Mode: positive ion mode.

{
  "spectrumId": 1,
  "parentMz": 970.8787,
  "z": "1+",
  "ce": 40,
  "msms": [[88.1129, 46], [95.0860, 32, "C7H11+"], [102.1284, 100], [237.9226, 21], [275.2136, 20], [303.8658, 21], [354.0567, 18]]
}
The ion is C62H116NO6+. Likely class: Glycerolipids. Estimated probability 0.92. tR 16.4 min.

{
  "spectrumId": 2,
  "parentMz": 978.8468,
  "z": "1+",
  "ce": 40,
  "msms": [[69.0706, 21, "C5H9+"], [79.0548, 27, "C6H7+"], [81.0705, 44, "C6H9+"], [91.0547, 39, "C7H7+"], [93.0703, 23, "C7H9+"], [95.0860, 41, "C7H11+"], [105.0702, 20, "C8H9+"], [631.5651, 43, "C41H75O4+"], [633.5810, 100, "C41H77O4+"], [651.5336, 19, "C43H71O4+"]]
}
[M+NH4]+ of TG 60:7, C63H108O6 (rule-based lipid annotation). Only the total of carbons and double bonds is known. tR 16.4 min.

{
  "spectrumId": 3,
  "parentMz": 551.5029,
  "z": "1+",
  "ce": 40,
  "msms": [[57.0708, 52, "C4H9+"], [67.0550, 18, "C5H7+"], [71.0863, 28, "C5H11+"], [81.0705, 23, "C6H9+"], [83.0860, 15, "C6H11+"], [85.1018, 14, "C6H13+"], [95.0859, 31, "C7H11+"], [109.1015, 13, "C8H13+"], [239.2366, 10, "C16H31O+"], [551.5021, 100, "C35H67O4+ precursor"]]
}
The ion is C35H67O4+. Likely class: Glycerolipids. Estimated probability 1.00. tR 16.4 min.

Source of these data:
Sample origin: Mus musculus
Instrument: Thermo Q Exactive Plus Orbitrap
Study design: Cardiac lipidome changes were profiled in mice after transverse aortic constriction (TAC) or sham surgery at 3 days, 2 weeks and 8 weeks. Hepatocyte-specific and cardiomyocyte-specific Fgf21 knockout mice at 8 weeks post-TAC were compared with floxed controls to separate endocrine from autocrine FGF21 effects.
Material: heart
Genotype: Fgf21 floxed control (wild type)
Time: 3 days post-surgery
Method: positive ion mode, reversed phase C18
Treatment: sham surgery (control)
Title: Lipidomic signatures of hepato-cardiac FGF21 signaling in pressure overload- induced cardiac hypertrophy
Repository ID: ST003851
